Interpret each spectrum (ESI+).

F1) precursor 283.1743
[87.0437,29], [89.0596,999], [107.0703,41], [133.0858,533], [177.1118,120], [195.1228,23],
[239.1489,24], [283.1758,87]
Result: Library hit: Hexaethylene glycol; C12H26O7; [M+H]+; OCCOCCOCCOCCOCCOCCO. Elutes at 506 s.
Assigned peaks: 283.1758: precursor; 239.1489: C10H23O6+; 195.1228: C8H19O5+; 177.1118: C8H17O4+; 133.0858: C6H13O3+; 89.0596: C4H9O2+; 87.0437: C4H7O2+

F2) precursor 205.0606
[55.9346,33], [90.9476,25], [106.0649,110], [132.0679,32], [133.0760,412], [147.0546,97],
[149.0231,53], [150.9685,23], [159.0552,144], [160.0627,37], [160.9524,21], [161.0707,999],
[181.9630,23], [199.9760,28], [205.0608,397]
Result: The ion is C10H9N2O3+. Estimated probability 1.00. Elutes at 495 s.
Structure candidates for C10H8N2O3 [M+H]+, most likely first: 2-(2-oxoquinoxalin-1-yl)acetic acid, O=C(O)Cn1c(=O)cnc2ccccc21 0.45; 3a,5-dihydro-3H-[1,3]oxazolo[3,4-a]quinoxaline-1,4-dione, O=C1Nc2ccccc2N2C(=O)OCC12 0.08; none of these 0.47
Assigned peaks: 205.0608: precursor; 161.0707: C9H9N2O+; 159.0552: C9H7N2O+; 149.0231: C8H5O3+; 147.0546: C8H7N2O+; 133.0760: C8H9N2+; 106.0649: C7H8N+

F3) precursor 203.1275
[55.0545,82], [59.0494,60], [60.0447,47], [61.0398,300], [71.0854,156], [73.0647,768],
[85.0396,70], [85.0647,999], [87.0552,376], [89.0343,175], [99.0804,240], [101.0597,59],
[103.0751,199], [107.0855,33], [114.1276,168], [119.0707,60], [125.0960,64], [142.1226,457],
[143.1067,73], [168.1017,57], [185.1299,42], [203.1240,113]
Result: The ion is C10H19O4+. Estimated probability 0.94. Elutes at 569 s.
Assigned peaks: 143.1067: C8H15O2+; 125.0960: C8H13O+; 119.0707: C5H11O3+; 103.0751: C5H11O2+; 101.0597: C5H9O2+; 99.0804: C6H11O+; 85.0647: C5H9O+; 73.0647: C4H9O+; 71.0854: C5H11+; 59.0494: C3H7O+; 55.0545: C4H7+

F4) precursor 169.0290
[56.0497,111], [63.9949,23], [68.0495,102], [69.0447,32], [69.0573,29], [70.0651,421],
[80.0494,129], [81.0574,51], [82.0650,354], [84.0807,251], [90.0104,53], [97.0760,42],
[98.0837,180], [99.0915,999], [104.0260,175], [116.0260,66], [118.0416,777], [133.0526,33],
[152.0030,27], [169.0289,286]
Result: Likely formula C5H10Cl2N2 ([M+H]+, ion C5H11Cl2N2+). Estimated probability 0.95. Elutes at 520 s.
Structure candidates for C5H10Cl2N2 [M+H]+, most likely first: 1,2-dichlorodiazepane, ClN1CCCCCN1Cl 0.13; N-chloro-1-[(3S)-1-chloropyrrolidin-3-yl]methanamine, ClNCC1CCN(Cl)C1 0.06; N-chloro-5-chloroiminopentan-1-amine, ClN=CCCCCNCl 0.04; none of these 0.77
Assigned peaks: 169.0289: precursor; 118.0416: C5H9ClN+; 104.0260: C4H7ClN+; 99.0915: C5H11N2+; 90.0104: C3H5ClN+; 84.0807: C5H10N+; 82.0650: C5H8N+; 70.0651: C4H8N+; 68.0495: C4H6N+; 56.0497: C3H6N+

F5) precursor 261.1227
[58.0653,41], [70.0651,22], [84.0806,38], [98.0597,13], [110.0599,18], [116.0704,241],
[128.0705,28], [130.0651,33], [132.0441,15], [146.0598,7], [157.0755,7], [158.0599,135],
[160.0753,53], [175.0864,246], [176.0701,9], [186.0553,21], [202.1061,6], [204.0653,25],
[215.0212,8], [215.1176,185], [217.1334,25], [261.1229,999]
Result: Likely formula C14H16N2O3 ([M+H]+, ion C14H17N2O3+). Class: Carboxylic acids and derivatives. Estimated probability 0.88. Elutes at 519 s.
Structure candidates for C14H16N2O3 [M+H]+, most likely first: CC1(C)NC(C(=O)O)CC12C(O)=Nc1ccccc12 (in silico) 0.13; CCC1NC(C(=O)O)CC12C(=O)Nc1ccccc12 (in silico) 0.05; none of these 0.82
Assigned peaks: 261.1229: precursor; 217.1334: C13H17N2O+; 215.1176: C13H15N2O+; 204.0653: C11H10NO3+; 186.0553: C11H8NO2+; 175.0864: C10H11N2O+; 160.0753: C10H10NO+; 158.0599: C10H8NO+; 132.0441: C8H6NO+; 130.0651: C9H8N+; 128.0705: C6H10NO2+; 116.0704: C5H10NO2+; 110.0599: C6H8NO+; 98.0597: C5H8NO+; 84.0806: C5H10N+; 70.0651: C4H8N+; 58.0653: C3H8N+

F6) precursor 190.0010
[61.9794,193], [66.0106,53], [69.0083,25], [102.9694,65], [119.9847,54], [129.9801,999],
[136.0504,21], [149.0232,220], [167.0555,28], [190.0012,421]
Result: Likely formula C5H4ClN3O3 ([M+H]+, ion C5H5ClN3O3+). Class: Diazines. Estimated probability 0.96. Elutes at 517 s.
Assigned peaks: 190.0012: precursor; 129.9801: C3HClN3O+; 119.9847: C3H3ClNO2+; 102.9694: C2ClN2O+; 61.9794: CHClN+

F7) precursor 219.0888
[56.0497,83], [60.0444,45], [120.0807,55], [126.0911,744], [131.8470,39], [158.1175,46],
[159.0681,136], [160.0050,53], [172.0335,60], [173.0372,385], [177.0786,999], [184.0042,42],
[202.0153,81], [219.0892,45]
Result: Likely formula C9H15ClN2O2 ([M+H]+, ion C9H16ClN2O2+). Estimated probability 0.95. Elutes at 573 s.
Assigned peaks: 219.0892: precursor; 177.0786: C7H14ClN2O+; 159.0681: C7H12ClN2+; 158.1175: C8H16NO2+; 126.0911: C7H12NO+; 120.0807: C8H10N+; 60.0444: C2H6NO+; 56.0497: C3H6N+

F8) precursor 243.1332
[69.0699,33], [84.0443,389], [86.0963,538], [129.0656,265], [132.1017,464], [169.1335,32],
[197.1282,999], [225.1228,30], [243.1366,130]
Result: Likely formula C11H18N2O4 ([M+H]+, ion C11H19N2O4+). Estimated probability 0.84. Elutes at 554 s.
Structure candidates for C11H18N2O4 [M+H]+, most likely first: 3-(5-butan-2-yl-3,6-dioxopiperazin-2-yl)propanoic acid, CCC(C)C1NC(=O)C(CCC(=O)O)NC1=O 0.06; PyroglutamylIsoleucine, CCC(C)C(NC(=O)C1CCC(=O)N1)C(=O)O 0.06; Pyroglutamylleucine, CC(C)CC(NC(=O)C1CCC(=O)N1)C(=O)O 0.05; none of these 0.83
Assigned peaks: 197.1282: C10H17N2O2+; 132.1017: C6H14NO2+; 129.0656: C5H9N2O2+; 86.0963: C5H12N+; 84.0443: C4H6NO+

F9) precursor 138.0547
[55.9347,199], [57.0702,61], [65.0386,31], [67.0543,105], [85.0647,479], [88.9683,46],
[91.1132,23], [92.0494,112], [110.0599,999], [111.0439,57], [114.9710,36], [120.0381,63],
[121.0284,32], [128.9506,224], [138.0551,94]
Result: The ion is C7H8NO2+. Estimated probability 1.00. Elutes at 558 s.
Assigned peaks: 138.0551: precursor; 111.0439: C6H7O2+; 110.0599: C6H8NO+; 92.0494: C6H6N+; 67.0543: C5H7+

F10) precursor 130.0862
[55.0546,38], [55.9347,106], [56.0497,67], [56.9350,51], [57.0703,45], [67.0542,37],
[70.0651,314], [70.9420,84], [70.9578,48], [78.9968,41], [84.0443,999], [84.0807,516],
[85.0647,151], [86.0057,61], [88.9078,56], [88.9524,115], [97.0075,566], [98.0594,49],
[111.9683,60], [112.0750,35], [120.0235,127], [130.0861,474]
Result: The ion is C6H12NO2+. Class: Carboxylic acids and derivatives. Estimated probability 1.00. Elutes at 503 s.
Assigned peaks: 130.0861: precursor; 98.0594: C5H8NO+; 85.0647: C5H9O+; 84.0807: C5H10N+; 84.0443: C4H6NO+; 70.0651: C4H8N+; 57.0703: C4H9+; 56.0497: C3H6N+

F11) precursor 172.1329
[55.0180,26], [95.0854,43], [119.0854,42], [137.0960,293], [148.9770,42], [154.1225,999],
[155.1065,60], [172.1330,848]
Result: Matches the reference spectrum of gabapentin. Formula C9H17NO2, ion [M+H]+, structure C1CCC(CN)(CC(=O)O)CC1. Compound class: Organic acids and derivatives > Carboxylic acids and derivatives. Elutes at 502 s.
Assigned peaks: 172.1330: precursor; 155.1065: C9H15O2+; 154.1225: C9H16NO+; 137.0960: C9H13O+; 119.0854: C9H11+; 95.0854: C7H11+; 55.0180: C3H3O+

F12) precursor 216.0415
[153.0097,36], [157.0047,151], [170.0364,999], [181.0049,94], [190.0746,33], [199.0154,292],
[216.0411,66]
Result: [M+H]+ of 3-Chlorotyrosine (C9H10ClNO3); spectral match. c1c(CC(N)C(=O)O)ccc(O)c1Cl. Elutes at 571 s.
Assigned peaks: 216.0411: precursor; 199.0154: C9H8ClO3+; 181.0049: C9H6ClO2+; 170.0364: C8H9ClNO+; 157.0047: C7H6ClO2+; 153.0097: C8H6ClO+

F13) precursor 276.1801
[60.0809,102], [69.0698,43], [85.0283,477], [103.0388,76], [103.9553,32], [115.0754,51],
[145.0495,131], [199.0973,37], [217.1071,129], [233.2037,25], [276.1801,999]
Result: [M+H]+ of CAR 6:0;O, C13H25NO5 (rule-based lipid annotation). Elutes at 493 s.
Assigned peaks: 276.1801: precursor; 217.1071: C10H17O5+; 145.0495: C6H9O4+; 115.0754: C6H11O2+; 103.0388: C4H7O3+; 85.0283: C4H5O2+; 69.0698: C5H9+; 60.0809: C3H10N+

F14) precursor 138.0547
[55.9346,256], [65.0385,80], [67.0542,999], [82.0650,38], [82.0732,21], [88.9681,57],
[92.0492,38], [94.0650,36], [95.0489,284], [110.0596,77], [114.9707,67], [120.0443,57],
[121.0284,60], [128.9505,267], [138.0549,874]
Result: The ion is C7H8NO2+. Estimated probability 1.00. Elutes at 529 s.
Assigned peaks: 138.0549: precursor; 121.0284: C7H5O2+; 120.0443: C7H6NO+; 110.0596: C6H8NO+; 95.0489: C6H7O+; 67.0542: C5H7+; 65.0385: C5H5+

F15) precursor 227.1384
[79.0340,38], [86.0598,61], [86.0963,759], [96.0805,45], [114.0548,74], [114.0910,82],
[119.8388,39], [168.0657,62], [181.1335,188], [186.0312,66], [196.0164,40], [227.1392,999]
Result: Likely formula C11H18N2O3 ([M+H]+, ion C11H19N2O3+). Class: Carboxylic acids and derivatives. Estimated probability 0.95. Elutes at 544 s.
Structure candidates for C11H18N2O3 [M+H]+, most likely first: CC(C)CC1NC(=O)C2C(O)CCN2C1=O 0.07; cyclo(L-Leu-L-4-Hyp), CC(C)CC1NC(=O)C2CC(O)CN2C1=O 0.06; CC(C)CC1N=C(O)C2CCC(O)N2C1=O 0.04; none of these 0.83
Assigned peaks: 227.1392: precursor; 181.1335: C10H17N2O+; 168.0657: C8H10NO3+; 114.0910: C6H12NO+; 114.0548: C5H8NO2+; 96.0805: C6H10N+; 86.0963: C5H12N+; 86.0598: C4H8NO+

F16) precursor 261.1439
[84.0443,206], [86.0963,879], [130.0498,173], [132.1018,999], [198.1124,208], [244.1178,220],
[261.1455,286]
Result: Neutral formula C11H20N2O5 ([M+H]+); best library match gamma-Glutamylleucine, SMILES C(CC(C)C)(NC(=O)CCC(N)C(=O)O)C(=O)O. Stereochemistry is not determined. Class: Carboxylic acids and derivatives. Elutes at 501 s.
Assigned peaks: 261.1455: precursor; 244.1178: C11H18NO5+; 198.1124: C10H16NO3+; 132.1018: C6H14NO2+; 130.0498: C5H8NO3+; 86.0963: C5H12N+; 84.0443: C4H6NO+

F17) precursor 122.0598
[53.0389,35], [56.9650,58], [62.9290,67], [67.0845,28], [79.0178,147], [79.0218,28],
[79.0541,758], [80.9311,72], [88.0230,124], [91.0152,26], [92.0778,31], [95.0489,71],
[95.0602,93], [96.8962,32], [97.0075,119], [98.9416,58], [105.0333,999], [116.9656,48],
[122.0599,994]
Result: The ion is C7H8NO+. Estimated probability 1.00. Elutes at 544 s.
Assigned peaks: 122.0599: precursor; 105.0333: C7H5O+; 95.0489: C6H7O+; 79.0541: C6H7+; 79.0178: C5H3O+

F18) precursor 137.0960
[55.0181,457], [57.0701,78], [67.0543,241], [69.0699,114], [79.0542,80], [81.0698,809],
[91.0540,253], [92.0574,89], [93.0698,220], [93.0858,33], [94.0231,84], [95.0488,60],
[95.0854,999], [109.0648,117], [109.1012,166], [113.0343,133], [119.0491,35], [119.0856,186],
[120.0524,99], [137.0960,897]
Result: The ion is C9H13O+. Possibly formed in the source. Estimated probability 1.00. Elutes at 504 s.
Assigned peaks: 137.0960: precursor; 119.0856: C9H11+; 109.1012: C8H13+; 109.0648: C7H9O+; 95.0854: C7H11+; 95.0488: C6H7O+; 93.0698: C7H9+; 91.0540: C7H7+; 81.0698: C6H9+; 79.0542: C6H7+; 69.0699: C5H9+; 67.0543: C5H7+; 57.0701: C4H9+; 55.0181: C3H3O+

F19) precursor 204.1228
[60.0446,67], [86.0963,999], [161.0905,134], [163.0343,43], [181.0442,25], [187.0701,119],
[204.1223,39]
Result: The ion is C9H18NO4+. Class: Carboxylic acids and derivatives. Estimated probability 0.99. Elutes at 499 s.
Assigned peaks: 204.1223: precursor; 86.0963: C5H12N+; 60.0446: C2H6NO+

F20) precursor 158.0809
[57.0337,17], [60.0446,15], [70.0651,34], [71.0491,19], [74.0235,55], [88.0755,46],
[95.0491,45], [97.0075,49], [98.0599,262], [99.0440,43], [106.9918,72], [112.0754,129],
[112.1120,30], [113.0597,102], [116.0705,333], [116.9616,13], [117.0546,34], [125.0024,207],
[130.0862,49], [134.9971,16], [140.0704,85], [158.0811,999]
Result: The ion is C7H12NO3+. Estimated probability 0.98. Elutes at 496 s.
Assigned peaks: 158.0811: precursor; 140.0704: C7H10NO2+; 130.0862: C6H12NO2+; 117.0546: C5H9O3+; 116.0705: C5H10NO2+; 113.0597: C6H9O2+; 112.0754: C6H10NO+; 99.0440: C5H7O2+; 98.0599: C5H8NO+; 95.0491: C6H7O+; 88.0755: C4H10NO+; 74.0235: C2H4NO2+; 71.0491: C4H7O+; 70.0651: C4H8N+; 60.0446: C2H6NO+; 57.0337: C3H5O+

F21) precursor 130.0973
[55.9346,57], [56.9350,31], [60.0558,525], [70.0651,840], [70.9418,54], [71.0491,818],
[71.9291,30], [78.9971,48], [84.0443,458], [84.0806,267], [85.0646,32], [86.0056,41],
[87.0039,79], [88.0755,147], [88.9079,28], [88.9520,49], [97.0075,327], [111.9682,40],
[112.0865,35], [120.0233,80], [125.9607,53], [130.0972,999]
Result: The ion is C5H12N3O+. Estimated probability 0.98. Elutes at 484 s.
Structure candidates for C5H11N3O [M+H]+, most likely first: 4-guanidinobutanal, N=C(N)NCCCC=O 0.24; 2-hydroxypyrrolidine-1-carboximidamide, N=C(N)N1CCCC1O 0.04; none of these 0.72
Assigned peaks: 130.0972: precursor; 112.0865: C5H10N3+; 88.0755: C4H10NO+; 84.0443: C4H6NO+; 71.0491: C4H7O+; 70.0651: C4H8N+

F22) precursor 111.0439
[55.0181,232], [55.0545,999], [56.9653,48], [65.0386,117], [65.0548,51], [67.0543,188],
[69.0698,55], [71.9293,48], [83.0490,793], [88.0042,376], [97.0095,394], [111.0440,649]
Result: The ion is C6H7O2+. Estimated probability 1.00. Elutes at 493 s.
Assigned peaks: 111.0440: precursor; 83.0490: C5H7O+; 67.0543: C5H7+; 65.0386: C5H5+; 55.0545: C4H7+; 55.0181: C3H3O+

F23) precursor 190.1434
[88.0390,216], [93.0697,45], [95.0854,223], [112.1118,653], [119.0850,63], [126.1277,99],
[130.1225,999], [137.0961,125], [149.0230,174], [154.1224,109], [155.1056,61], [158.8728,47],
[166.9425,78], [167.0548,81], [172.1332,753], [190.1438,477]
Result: Likely formula C9H19NO3 ([M+H]+, ion C9H20NO3+). Estimated probability 0.99. Elutes at 537 s.
Structure candidates for C9H19NO3 [M+H]+, most likely first: CCCCCC(O)C(N)CC(=O)O (in silico) 0.19; CCCCC(O)CC(N)CC(=O)O (in silico) 0.03; none of these 0.78
Assigned peaks: 190.1438: precursor; 172.1332: C9H18NO2+; 155.1056: C9H15O2+; 154.1224: C9H16NO+; 137.0961: C9H13O+; 130.1225: C7H16NO+; 126.1277: C8H16N+; 119.0850: C9H11+; 112.1118: C7H14N+; 95.0854: C7H11+; 93.0697: C7H9+; 88.0390: C3H6NO2+

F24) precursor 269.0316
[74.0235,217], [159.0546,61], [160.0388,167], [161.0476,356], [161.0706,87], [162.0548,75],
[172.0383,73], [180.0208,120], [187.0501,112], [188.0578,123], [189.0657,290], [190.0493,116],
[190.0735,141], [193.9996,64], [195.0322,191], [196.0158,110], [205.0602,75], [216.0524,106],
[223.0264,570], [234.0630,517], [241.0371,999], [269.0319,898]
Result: The ion is C11H10ClN2O4+. Estimated probability 0.99. Elutes at 557 s.
Assigned peaks: 269.0319: precursor; 241.0371: C10H10ClN2O3+; 234.0630: C11H10N2O4+•; 223.0264: C10H8ClN2O2+; 216.0524: C11H8N2O3+•; 205.0602: C10H9N2O3+; 196.0158: C9H7ClNO2+; 195.0322: C9H8ClN2O+; 193.9996: C9H5ClNO2+; 190.0735: C10H10N2O2+•; 190.0493: C10H8NO3+; 189.0657: C10H9N2O2+; 188.0578: C10H8N2O2+•; 187.0501: C10H7N2O2+; 180.0208: C9H7ClNO+; 172.0383: C10H6NO2+; 162.0548: C9H8NO2+; 161.0706: C9H9N2O+; 160.0388: C9H6NO2+; 159.0546: C9H7N2O+; 74.0235: C2H4NO2+

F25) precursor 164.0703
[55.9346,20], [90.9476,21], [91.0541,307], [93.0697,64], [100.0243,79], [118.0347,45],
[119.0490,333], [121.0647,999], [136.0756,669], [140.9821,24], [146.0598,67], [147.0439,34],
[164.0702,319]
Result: The ion is C9H10NO2+. Estimated probability 1.00. Elutes at 501 s.
Structure candidates, most likely first: Tyrosine, NC(Cc1ccc(O)cc1)C(=O)O as [M+H-H2O]+ 0.16; O=CNC=Cc1ccc(O)cc1 as [M+H]+ 0.04; none of these 0.80
Assigned peaks: 164.0702: precursor; 146.0598: C9H8NO+; 136.0756: C8H10NO+; 121.0647: C8H9O+; 119.0490: C8H7O+; 93.0697: C7H9+; 91.0541: C7H7+

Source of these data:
Species: Homo sapiens
Material: serum (reference material SRM 909c)
Method: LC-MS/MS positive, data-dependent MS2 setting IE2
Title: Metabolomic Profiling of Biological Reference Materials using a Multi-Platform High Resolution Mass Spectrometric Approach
Tags: Metabolomics, Biofluid
